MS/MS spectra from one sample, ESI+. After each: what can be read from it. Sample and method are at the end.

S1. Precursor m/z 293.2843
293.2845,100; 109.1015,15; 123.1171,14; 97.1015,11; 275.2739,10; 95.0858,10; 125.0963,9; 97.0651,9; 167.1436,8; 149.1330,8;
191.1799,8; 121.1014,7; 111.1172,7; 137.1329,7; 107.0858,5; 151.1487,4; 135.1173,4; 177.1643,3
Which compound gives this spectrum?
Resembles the [M+H-H2O]+ spectrum of Lactobacillic acid (CCCCCCC1CC1CCCCCCCCCC(=O)O, m/z 279.2682); the precursor differs by +CH2. Ion formula C20H37O+. Reads as one more CH2 (methylated form or homolog). The formula is firmer than the structure. RT = 30.0 min

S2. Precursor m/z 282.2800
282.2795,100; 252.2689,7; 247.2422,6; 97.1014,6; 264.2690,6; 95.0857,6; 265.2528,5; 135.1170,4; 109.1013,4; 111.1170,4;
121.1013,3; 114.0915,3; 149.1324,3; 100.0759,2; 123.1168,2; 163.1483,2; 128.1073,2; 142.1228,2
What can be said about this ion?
Ion formula C18H36NO+; adduct and structure open. (p = 1.00). RT = 30.0 min

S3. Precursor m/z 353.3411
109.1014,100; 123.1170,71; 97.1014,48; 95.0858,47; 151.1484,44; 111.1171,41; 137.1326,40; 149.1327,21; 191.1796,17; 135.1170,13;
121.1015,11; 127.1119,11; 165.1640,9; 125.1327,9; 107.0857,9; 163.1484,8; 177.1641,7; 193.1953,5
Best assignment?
Likely formula C23H44O2 ([M+H]+, ion C23H45O2+). (p = 0.93). RT = 25.3 min

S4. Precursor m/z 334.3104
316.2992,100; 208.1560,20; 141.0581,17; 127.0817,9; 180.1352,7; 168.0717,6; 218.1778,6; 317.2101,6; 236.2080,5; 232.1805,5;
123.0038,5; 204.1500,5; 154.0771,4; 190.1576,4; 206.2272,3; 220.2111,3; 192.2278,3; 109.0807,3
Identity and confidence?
Ion formula C22H40NO+; adduct and structure open. (p = 0.94). RT = 27.6 min

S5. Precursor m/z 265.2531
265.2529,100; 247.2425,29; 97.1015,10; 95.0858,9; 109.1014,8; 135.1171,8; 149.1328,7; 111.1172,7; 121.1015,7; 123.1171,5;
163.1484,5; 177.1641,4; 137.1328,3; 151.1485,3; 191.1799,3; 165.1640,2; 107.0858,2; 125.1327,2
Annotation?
Ion formula C18H33O+; adduct and structure open. Likely class: Fatty Acyls. (p = 1.00). RT = 30.5 min

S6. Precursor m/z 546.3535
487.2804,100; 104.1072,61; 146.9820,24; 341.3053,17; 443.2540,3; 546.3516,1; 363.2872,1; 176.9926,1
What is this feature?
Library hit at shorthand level: LPC 18:0 | C26H54NO7P | [M+Na]+. RT = 25.8 min

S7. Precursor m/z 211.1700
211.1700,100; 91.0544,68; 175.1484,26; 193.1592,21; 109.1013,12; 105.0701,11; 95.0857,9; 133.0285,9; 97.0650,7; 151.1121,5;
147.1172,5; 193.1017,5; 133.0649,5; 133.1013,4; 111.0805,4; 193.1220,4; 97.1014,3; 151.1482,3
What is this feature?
Likely formula C13H22O2 ([M+H]+, ion C13H23O2+). (p = 0.75). RT = 30.8 min

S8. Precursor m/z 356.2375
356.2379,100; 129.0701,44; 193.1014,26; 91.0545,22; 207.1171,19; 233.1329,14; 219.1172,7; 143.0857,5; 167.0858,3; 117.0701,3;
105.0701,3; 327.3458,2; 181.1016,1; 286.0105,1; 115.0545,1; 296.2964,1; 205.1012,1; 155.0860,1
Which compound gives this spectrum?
Ion formula C26H30N+; adduct and structure open. (p = 0.99). RT = 24.4 min

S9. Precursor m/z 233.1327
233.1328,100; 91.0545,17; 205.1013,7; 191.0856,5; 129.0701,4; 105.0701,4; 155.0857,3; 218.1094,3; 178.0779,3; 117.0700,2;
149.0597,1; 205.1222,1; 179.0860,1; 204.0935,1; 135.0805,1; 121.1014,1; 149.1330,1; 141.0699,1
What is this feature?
Ion formula C18H17+; adduct and structure open. (p = 1.00). RT = 26.3 min

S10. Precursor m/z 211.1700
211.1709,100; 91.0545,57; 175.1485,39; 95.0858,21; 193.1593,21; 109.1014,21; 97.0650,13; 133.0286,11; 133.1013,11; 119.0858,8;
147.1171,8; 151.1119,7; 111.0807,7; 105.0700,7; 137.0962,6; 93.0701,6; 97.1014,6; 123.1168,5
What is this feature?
Likely formula C13H22O2 ([M+H]+, ion C13H23O2+). (p = 0.75). RT = 29.0 min

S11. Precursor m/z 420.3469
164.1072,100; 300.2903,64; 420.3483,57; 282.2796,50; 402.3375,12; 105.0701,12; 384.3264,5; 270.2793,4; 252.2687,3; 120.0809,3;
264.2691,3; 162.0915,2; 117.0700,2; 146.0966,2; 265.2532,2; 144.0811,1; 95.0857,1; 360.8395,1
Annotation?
Likely formula C26H45NO3 ([M+H]+, ion C26H46NO3+). (p = 0.76). RT = 31.9 min

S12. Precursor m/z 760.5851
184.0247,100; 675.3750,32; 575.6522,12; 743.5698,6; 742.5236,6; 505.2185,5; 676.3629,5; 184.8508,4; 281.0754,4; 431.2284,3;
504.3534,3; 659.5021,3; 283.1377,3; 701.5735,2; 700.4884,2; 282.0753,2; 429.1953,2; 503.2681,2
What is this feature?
Ion formula C42H83NO8P+; adduct and structure open. Likely class: Glycerophospholipids. (p = 0.94). RT = 25.6 min

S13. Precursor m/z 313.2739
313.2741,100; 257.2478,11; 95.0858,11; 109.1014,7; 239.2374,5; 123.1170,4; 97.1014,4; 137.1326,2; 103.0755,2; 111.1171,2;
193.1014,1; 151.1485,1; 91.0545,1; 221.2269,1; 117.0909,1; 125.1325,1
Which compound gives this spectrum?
Ion formula C19H37O3+; adduct and structure open. Likely class: Glycerolipids. (p = 1.00). RT = 26.7 min

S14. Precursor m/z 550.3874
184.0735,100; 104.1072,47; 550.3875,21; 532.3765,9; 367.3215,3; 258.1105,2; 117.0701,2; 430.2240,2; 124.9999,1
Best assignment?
Level 3: LPC 20:1 | C28H56NO7P | [M+H]+. Double-bond position and branching are not determined. RT = 26.3 min

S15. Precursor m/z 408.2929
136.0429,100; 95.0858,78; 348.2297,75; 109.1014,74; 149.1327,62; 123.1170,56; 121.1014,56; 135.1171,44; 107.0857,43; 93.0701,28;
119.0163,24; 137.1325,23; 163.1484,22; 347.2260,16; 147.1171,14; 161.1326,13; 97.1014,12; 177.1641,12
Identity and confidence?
Likely formula C24H41NO2S ([M+H]+, ion C24H42NO2S+). Likely class: Prenol lipids. (p = 0.93). RT = 30.5 min.
Candidates for C24H41NO2S [M+H]+, with the chance of each: COC(=O)C(N)CSCC=C(C)CCC=C(C)CCC=C(C)CCC=C(C)C: 0.33; COC(=O)C(CS)NCC=C(C)CCC=C(C)CCC=C(C)CCC=C(C)C: 0.05; COC(=O)C(N)CSC(C=C(C)CCC=C(C)C)CC=C(C)CCC=C(C)C: 0.03; something else: 0.59

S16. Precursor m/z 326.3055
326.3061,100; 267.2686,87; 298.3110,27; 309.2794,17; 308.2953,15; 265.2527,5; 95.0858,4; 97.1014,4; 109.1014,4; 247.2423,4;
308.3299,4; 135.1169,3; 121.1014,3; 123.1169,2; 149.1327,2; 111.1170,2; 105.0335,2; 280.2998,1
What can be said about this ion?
Ion formula C20H40NO2+; adduct and structure open. (p = 1.00). RT = 25.7 min

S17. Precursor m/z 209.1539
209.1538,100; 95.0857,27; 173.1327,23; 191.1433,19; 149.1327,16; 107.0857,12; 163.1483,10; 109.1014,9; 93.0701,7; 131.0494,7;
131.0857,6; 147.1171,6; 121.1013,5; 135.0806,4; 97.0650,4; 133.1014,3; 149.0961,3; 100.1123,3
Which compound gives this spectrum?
Ion formula C13H21O2+; adduct and structure open. (p = 1.00). RT = 30.8 min

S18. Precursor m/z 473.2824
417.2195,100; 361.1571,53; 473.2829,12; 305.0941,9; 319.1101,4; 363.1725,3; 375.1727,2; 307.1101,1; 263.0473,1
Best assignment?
Likely formula C28H41O4P ([M+H]+, ion C28H42O4P+). Likely class: Organic phosphoric acids and derivatives. (p = 0.92). RT = 31.7 min.
Candidates for C28H41O4P [M+H]+, with the chance of each: CC(C)(C)c1cc2c(c(C(C)(C)C)c1)OP(=O)(O)Oc1c-2cc(C(C)(C)C)cc1C(C)(C)C: 0.49; CCCc1cc2c(c(C(C)(C)C)c1)OP(=O)(O)Oc1c(cc(CCC)cc1C(C)(C)C)CC2: 0.03; something else: 0.48

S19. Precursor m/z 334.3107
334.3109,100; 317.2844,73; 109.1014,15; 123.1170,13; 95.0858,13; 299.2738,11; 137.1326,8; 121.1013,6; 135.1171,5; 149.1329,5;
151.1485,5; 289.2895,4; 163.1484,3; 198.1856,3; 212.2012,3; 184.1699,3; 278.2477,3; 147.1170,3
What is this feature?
Ion formula C22H40NO+; adduct and structure open. (p = 1.00). RT = 30.7 min

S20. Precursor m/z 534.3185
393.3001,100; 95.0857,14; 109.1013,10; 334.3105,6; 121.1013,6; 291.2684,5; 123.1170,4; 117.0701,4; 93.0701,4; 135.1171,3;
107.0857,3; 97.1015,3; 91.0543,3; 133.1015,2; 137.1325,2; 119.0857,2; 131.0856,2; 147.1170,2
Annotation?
Ion formula C26H49NO8P+; adduct and structure open. Likely class: Glycerophospholipids. (p = 1.00). RT = 23.7 min

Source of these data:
Sample origin: Homo sapiens
MS platform: LTQ Orbitrap Velos
Study design: Lipidomics of primary human airway epithelial cells infected with recombinant icMERS-CoV or mock-treated, sampled over a 0 to 48 h time course. The design compares infected with time-matched mock cells to define the host lipid response.
Treatment: icMERS-CoV infection
Material: primary human airway epithelial cells
Extract: MPLEx chloroform/methanol, lipid phase
Time: 48 h
Method: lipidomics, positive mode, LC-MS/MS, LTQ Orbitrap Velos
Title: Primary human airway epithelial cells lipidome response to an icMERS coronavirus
